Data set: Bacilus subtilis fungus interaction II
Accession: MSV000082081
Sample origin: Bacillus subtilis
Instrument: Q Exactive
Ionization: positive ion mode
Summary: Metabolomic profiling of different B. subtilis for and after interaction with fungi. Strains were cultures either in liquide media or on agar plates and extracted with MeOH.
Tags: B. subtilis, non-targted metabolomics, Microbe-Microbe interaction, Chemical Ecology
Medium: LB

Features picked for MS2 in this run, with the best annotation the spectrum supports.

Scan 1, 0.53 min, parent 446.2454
84.081 57 C5H10N+
86.097 8 C5H12N+
101.107 6 C5H13N2+
104.053 4 C4H10NS+
116.071 2
127.087 7 C6H11N2O+
129.102 100 C6H13N2O+
130.069 4 C6H12NS+
130.086 4 C6H12NO2+
132.102 3
147.113 13 C6H15N2O2+
175.090 6 C7H15N2OS+
209.129 2
222.123 2
226.155 9 C11H20N3O2+
240.135 8 C11H18N3O3+
244.166 43 C11H22N3O3+
258.145 2
315.202 3
333.181 3
446.251 38
-> C19H36N5O5S+; most likely C19H35N5O5S as [M+H]+. No structure assigned. (p = 0.98)

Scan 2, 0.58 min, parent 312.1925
84.045 9 C4H6NO+
84.081 5 C5H10N+
86.097 7 C5H12N+
98.060 12 C5H8NO+
102.055 6 C4H8NO2+
110.071 32 C5H8N3+
116.071 6 C5H10NO2+
126.055 8 C6H8NO2+
129.102 8 C6H13N2O+
130.050 2
137.079 2
156.077 43 C6H10N3O2+
166.059 5
169.134 18 C9H17N2O+
180.088 6
183.085 5
183.113 2
195.113 5 C10H15N2O2+
197.129 16 C10H17N2O2+
201.124 5 C9H17N2O3+
211.107 2
213.123 22 C10H17N2O3+ (C5H9NO lost)
215.139 100 C10H19N2O3+ (C5H7NO lost)
245.088 2
271.060 6
277.129 3
289.071 17
312.192 52 C15H26N3O4+ (precursor)
-> The ion is C15H26N3O4+. May be an in-source fragment. (p = 1.00)

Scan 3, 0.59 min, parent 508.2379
84.045 2 C4H6NO+
84.081 9 C5H10N+
86.096 6 C5H12N+
110.071 15 C5H8N3+
120.044 2 C7H6NO+
120.081 2 C8H10N+
129.102 17 C6H13N2O+
136.062 16 C5H6N5+
151.048 1 C5H8N2NaO2+
156.077 1 C6H10N3O2+
169.058 4 C5H10N2NaO3+
170.042 1 C5H9NNaO4+
171.113 2 C8H15N2O2+
172.798 1
179.043 10 C6H8N2NaO3+
227.114 2
240.134 1 C11H18N3O3+
247.105 5 C11H16N2NaO3+
249.099 1
264.132 8 C11H19N3NaO3+
267.095 2
279.136 1 C17H20NaO2+
282.142 29
310.176 1 C15H24N3O4+
379.195 23 C16H28N4NaO5+
419.204 2
462.234 2 C20H33N5NaO6+ (CH2O2 lost)
508.237 100 C21H35N5NaO8+ (precursor)
-> C21H35N5NaO8+; most likely C21H35N5O8 as [M+Na]+. No structure assigned. (p = 0.94)

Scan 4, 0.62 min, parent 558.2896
84.045 3
86.097 4 C5H12N+
101.071 3
115.087 28 C5H11N2O+
173.129 11 C8H17N2O2+
198.124 15 C9H16N3O2+
226.082 5 C9H12N3O4+
226.119 75 C10H16N3O3+
227.066 8 C9H11N2O5+
243.109 19
244.093 11 C9H14N3O5+
245.113 3
261.119 10 C9H17N4O5+
324.120 2
341.146 16 C14H21N4O6+
342.167 4
358.173 100 C14H24N5O6+
-> C23H40N7O9+; most likely C23H39N7O9 as [M+H]+. No structure assigned. Likely class: Polypeptides. (p = 1.00).
Chance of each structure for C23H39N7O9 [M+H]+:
- CC(C)CC(NC(=O)C(N)CO)C(=O)N1CCCC1C(=O)NC(CCC(N)=O)C(=O)NC(CC(N)=O)C(=O)O (0.16)
- CCC(C)C(NC(=O)C(N)CO)C(=O)N1CCCC1C(=O)NC(CCC(N)=O)C(=O)NC(CC(N)=O)C(=O)O (in silico) (0.09)
- not listed (0.75)

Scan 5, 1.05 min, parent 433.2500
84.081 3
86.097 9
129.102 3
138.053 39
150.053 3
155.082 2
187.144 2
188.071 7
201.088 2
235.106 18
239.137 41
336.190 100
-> Not annotated.

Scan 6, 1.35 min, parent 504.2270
83.061 5 C4H7N2+
84.045 34 C4H6NO+
84.081 15 C5H10N+
86.097 41 C5H12N+
87.055 9 C3H7N2O+
102.055 4 C4H8NO2+
129.066 32 C5H9N2O2+
129.102 25 C6H13N2O+
130.050 9 C5H8NO3+
130.086 11 C6H12NO2+
132.102 26 C6H14NO2+
133.061 100 C4H9N2O3+
147.077 13 C5H11N2O3+
147.113 12 C6H15N2O2+
171.076 8 C7H11N2O3+
197.129 24 C10H17N2O2+
198.088 16 C8H12N3O3+
216.098 12 C8H14N3O4+
226.082 14 C9H12N3O4+
243.134 64 C11H19N2O4+
244.093 83 C9H14N3O5+
244.131 5
260.197 11 C12H26N3O3+
261.145 9 C11H21N2O5+
310.103 11 C13H16N3O6+
328.113 5 C13H18N3O7+
356.109 9 C14H18N3O8+
373.135 19 C14H21N4O8+
-> C20H34N5O10+; most likely C20H33N5O10 as [M+H]+. No structure assigned. (p = 0.98)

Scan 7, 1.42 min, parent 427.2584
84.081 3
86.097 34 C5H12N+
98.060 23 C5H8NO+
110.071 3
116.071 6 C5H10NO2+
126.055 19 C6H8NO2+
183.149 98 C10H19N2O+
195.113 5 C10H15N2O2+
199.072 3
199.108 6 C9H15N2O3+
211.144 78 C11H19N2O2+
215.140 8 C10H19N2O3+
217.119 100 C9H17N2O4+
229.156 8 C11H21N2O3+
296.160 4 C14H22N3O4+
308.198 2
312.192 5 C15H26N3O4+
314.171 92 C14H24N3O5+
409.244 3
427.258 23 C20H35N4O6+ (precursor)
-> C20H35N4O6+; most likely C20H34N4O6 as [M+H]+. No structure assigned. Likely class: Polypeptides. (p = 1.00).
Chance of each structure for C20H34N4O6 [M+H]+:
- CC(C)CC(N)C(=O)N1CCCC1C(=O)N1CCCC1C(=O)NC(C(=O)O)C(C)O (in silico) (0.12)
- CCC(C)C(N)C(=O)N1CCCC1C(=O)N1CCCC1C(=O)NC(C(=O)O)C(C)O (in silico) (0.08)
- not listed (0.80)

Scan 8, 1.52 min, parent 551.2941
86.097 16 C5H12N+
110.071 100 C5H8N3+
116.071 12 C5H10NO2+
123.055 4
155.093 39 C6H11N4O+
168.077 6 C7H10N3O2+
186.088 10 C7H12N3O3+
208.109 7 C10H14N3O2+
213.124 24 C10H17N2O3+
220.120 4
221.104 10 C10H13N4O2+
248.114 11
249.099 32
253.166 4
266.125 47
271.177 4
282.145 7 C13H20N3O4+
287.125 5
288.109 15
299.171 20 C13H23N4O4+
305.135 14
323.147 19 C13H19N6O4+
339.203 5
373.199 7
408.236 18
436.231 59 C19H30N7O5+
533.309 5
551.293 41 C24H39N8O7+ (precursor)
-> C24H39N8O7+; most likely C24H38N8O7 as [M+H]+. No structure assigned. Likely class: Polypeptides. (p = 1.00).
Chance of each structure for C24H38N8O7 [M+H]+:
- CCC(C)C(NC(=O)CNC(=O)C(CCC(N)=O)NC(=O)C(N)Cc1cnc[nH]1)C(=O)N1CCCC1C(=O)O (in silico) (0.07)
- CC(C)CC(NC(=O)CNC(=O)C(CCC(N)=O)NC(=O)C(N)Cc1cnc[nH]1)C(=O)N1CCCC1C(=O)O (in silico) (0.05)
- not listed (0.88)
